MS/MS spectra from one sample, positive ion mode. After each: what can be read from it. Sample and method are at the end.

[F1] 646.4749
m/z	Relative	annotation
83.0857	1.5	C6H11+
85.1013	22.5	C6H13+
87.0441	10.5	C4H7O2+
89.0598	100.0	C4H9O2+
107.0702	1.7	C4H11O3+
107.0856	1.7
109.1014	1.4
117.0910	8.6	C6H13O2+
125.0962	2.6
127.1483	2.0	C9H19+
131.0705	2.2	C6H11O3+
133.0859	37.4	C6H13O3+
151.1120	1.8
171.1744	2.1
177.1123	10.8	C8H17O4+
215.2006	5.5	C13H27O2+
221.1384	1.7	C10H21O5+
227.1273	3.3
259.2267	3.5	C15H31O3+
283.1741	1.5	C12H27O7+
629.4478	3.7	C31H65O12+
646.4791	3.5	C31H68NO12+ precursor
Call: Level 3: related to the [M+NH4]+ ion of Polidocanol, CCCCCCCCCCCCOCCOCCOCCOCCOCCOCCOCCOCCOCCO, with +CH2O2 (+46.0055 Da). Formula C31H64O12, [M+NH4]+. The scaffold is a hypothesis. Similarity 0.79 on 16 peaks. It comes off at 5.5 min.

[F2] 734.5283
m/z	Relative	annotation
79.0543	3.7
83.0856	2.7
85.1013	20.2	C6H13+
87.0441	12.7	C4H7O2+
89.0598	100.0	C4H9O2+
93.0699	2.5
97.1013	4.2	C7H13+
107.0856	3.1
109.0643	2.5
109.1013	2.7
117.0910	10.2	C6H13O2+
121.1009	2.6
125.0962	4.1	C8H13O+
133.0858	36.9	C6H13O3+
135.1745	2.5
171.1747	4.0
177.1126	11.6	C8H17O4+
189.1117	2.9
227.1270	6.2	C12H19O4+
259.2267	3.4
423.7404	2.9
734.5214	3.0	C35H76NO14+ precursor
Call: C35H76NO14+; most likely C35H72O14 as [M+NH4]+. No structure assigned. Class: Organooxygen compounds. It comes off at 5.5 min.
Ranked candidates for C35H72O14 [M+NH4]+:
- CCCCCCCCCOCCOCCOCCOCCOCCOCCOCCOCCOCCOCCOCCOCCOCCO: 0.48
- none of these: 0.52

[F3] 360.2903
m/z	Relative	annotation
81.0700	3.2
83.0856	2.6
84.0808	6.1	C5H10N+
85.0647	3.8
91.0542	17.3	C7H7+
95.0493	2.1
95.0854	5.7	C7H11+
97.0648	24.5	C6H9O+
105.0698	11.8	C8H9+
107.0851	2.9
109.1012	11.0	C8H13+
119.0857	4.2	C9H11+
123.1171	2.5
127.1116	17.9	C8H15O+
133.0647	22.4	C9H9O+
133.1012	5.5	C10H13+
183.1743	100.0	C12H23O+
207.1744	5.4	C14H23O+
225.1847	23.8	C14H25O2+
226.2166	4.3	C14H28NO+
268.2276	4.4	C16H30NO2+
360.2900	88.8	C23H38NO2+ precursor
Call: The ion is C23H38NO2+. It comes off at 4.6 min.

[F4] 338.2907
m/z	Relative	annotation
85.1014	14.7	C6H13+
89.0598	100.0
91.0542	63.0	C7H7+
107.0704	5.3	C4H11O3+
133.0859	36.2
151.0966	4.5	C6H15O4+
177.1119	9.6
184.2055	5.0	C12H26N+
195.1225	33.4	C8H19O5+
198.1853	3.6
210.2222	30.0	C14H28N+
215.2002	4.7
246.1968	6.6
283.8202	3.6
302.2844	74.3
310.7018	4.2
320.2293	4.4
321.2625	41.4	C17H37O5+
332.4122	3.9
Call: The ion is C17H40NO5+. Class: Organooxygen compounds. It comes off at 5.5 min.

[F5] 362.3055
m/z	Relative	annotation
81.0698	2.6	C6H9+
83.0856	2.1	C6H11+
85.0648	2.1	C5H9O+
91.0542	8.2	C7H7+
95.0854	2.1	C7H11+
97.0648	2.9	C6H9O+
97.1012	2.8	C7H13+
105.0699	10.1	C8H9+
109.1013	3.5	C8H13+
117.0697	12.2	C9H9+
119.0855	12.4	C9H11+
121.1010	2.3	C9H13+
125.0960	2.2	C8H13O+
127.1115	3.5	C8H15O+
133.0647	25.1	C9H9O+
135.0802	8.7	C9H11O+
178.1222	7.7	C11H16NO+
183.1741	17.1	C12H23O+
212.2379	4.7	C14H30N+
226.2176	4.8
228.2322	8.3	C14H30NO+
362.3054	100.0	C23H40NO2+ precursor
Call: Ion formula probably C23H40NO2+. It comes off at 4.4 min.

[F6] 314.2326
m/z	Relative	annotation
81.0699	32.9	C6H9+
83.0854	30.0	C6H11+
95.0856	28.5	C7H11+
109.1011	32.3	C8H13+
211.2049	100.0	C14H27O+
279.1949	53.0	C17H27O3+
300.8909	22.9
Call: The ion is C17H32NO4+. It comes off at 4.9 min.

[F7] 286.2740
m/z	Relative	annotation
83.0492	2.3	C5H7O+
84.0807	0.7	C5H10N+
101.0597	16.0	C5H9O2+
146.1174	1.5	C7H16NO2+
186.2215	17.8	C12H28N+
286.2739	100.0	C17H36NO2+ precursor
Call: C17H36NO2+; most likely C17H36NO2 as [M]+. No structure assigned. It comes off at 4.4 min.
Ranked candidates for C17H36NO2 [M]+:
- CCCCCCCCCC[N+](C)(C)CCCCC(=O)O (in silico): 0.19
- none of these: 0.81

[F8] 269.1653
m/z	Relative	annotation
79.0544	3.2
81.0701	6.5	C6H9+
83.0857	2.5
85.0647	2.5
93.0699	2.6
95.0856	4.8	C7H11+
97.0645	2.9
107.0856	3.1
109.1013	3.3
113.0595	3.1
119.0852	3.6
121.1015	4.4	C9H13+
123.1166	2.8
125.0956	2.3
148.0758	100.0	C9H10NO+
157.1015	2.4
159.1166	2.4
209.1333	4.5	C16H17+
210.0911	2.7
253.1339	2.4
254.1420	16.6	C16H18N2O+•
269.1648	93.1	C17H21N2O+ precursor
Call: Best structure, with high confidence: Michler`s ketone, CN(C)c1ccc(C(=O)c2ccc(N(C)C)cc2)cc1 (C17H20N2O, [M+H]+). It comes off at 5.2 min.
Ranked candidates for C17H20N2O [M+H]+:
- Michler`s ketone, CN(C)c1ccc(C(=O)c2ccc(N(C)C)cc2)cc1: 0.92
- none of these: 0.08

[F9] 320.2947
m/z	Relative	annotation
81.0699	1.4
83.0857	8.3	C6H11+
85.1014	1.0
91.0542	51.6	C7H7+
95.0854	1.3
97.1011	10.8	C7H13+
109.1011	2.2	C8H13+
111.1168	4.2	C8H15+
118.0649	2.0
123.1167	1.3
136.1120	27.4	C9H14N+
152.1156	1.0
183.1742	13.9	C12H23O+
200.1520	1.0
210.2214	1.7
212.2373	8.2	C14H30N+
228.2323	6.5	C14H30NO+
256.2145	4.1
264.1746	7.9
274.2247	7.1
302.2181	2.0
320.2946	100.0	C21H38NO+ precursor
Call: The ion is C21H38NO+. Class: Benzene and substituted derivatives. It comes off at 4.7 min.

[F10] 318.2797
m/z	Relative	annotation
91.0542	58.3	C7H7+
95.0854	0.8
99.0802	2.2
109.1013	1.4
113.0958	0.9
119.0856	1.8
120.0081	0.7
182.8110	0.8
183.1737	1.0
226.2164	39.4	C14H28NO+
318.2790	100.0	C21H36NO+ precursor
Call: C21H36NO+; most likely C21H36NO as [M]+. No structure assigned. Class: Benzene and substituted derivatives. It comes off at 4.5 min.
Ranked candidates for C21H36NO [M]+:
- CC(=O)CCCCCCCCCC[N+](C)(C)Cc1ccccc1 (in silico): 0.23
- none of these: 0.77

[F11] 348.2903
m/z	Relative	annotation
91.0542	54.0	C7H7+
95.0490	0.8
107.0852	0.8
117.0695	0.7
119.0855	14.0	C9H11+
228.1964	1.4
256.2269	30.9	C15H30NO2+
348.2897	100.0	C22H38NO2+ precursor
Call: The ion is C22H38NO2+. It comes off at 4.4 min.

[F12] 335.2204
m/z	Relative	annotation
81.0700	7.9	C6H9+
85.0648	7.9
93.0699	12.2	C7H9+
95.0852	14.1	C7H11+
99.0439	9.5
105.0698	11.0	C8H9+
107.0856	13.9	C8H11+
109.0647	9.8	C7H9O+
109.1013	13.6	C8H13+
119.0857	13.8	C9H11+
121.1011	9.0	C9H13+
123.0805	11.9	C8H11O+
125.0960	10.0	C8H13O+
133.1006	12.6	C10H13+
145.1009	9.7	C11H13+
147.1168	9.1	C11H15+
151.1114	18.7	C10H15O+
159.1165	8.6	C12H15+
179.1065	7.9	C11H15O2+
271.2051	11.5	C19H27O+
317.2109	10.7	C20H29O3+
335.2197	100.0	C20H31O4+ precursor
Call: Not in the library, but it fragments like 6-Oxocativic acid (CC1=CC(=O)C2C(C)(C)CCCC2(C)C1CCC(C)CC(=O)O) offset by +13.9793 = +O -H2. Ion C20H31O4+, neutral C20H30O4. The formula is firmer than the structure. It comes off at 4.5 min.

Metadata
Source given for the study: Homo sapiens
Acquired on: Q Exactive
Material: surface swab
Extract: ethanol
Setting: house
Title: Homechem LCMS data
Keywords: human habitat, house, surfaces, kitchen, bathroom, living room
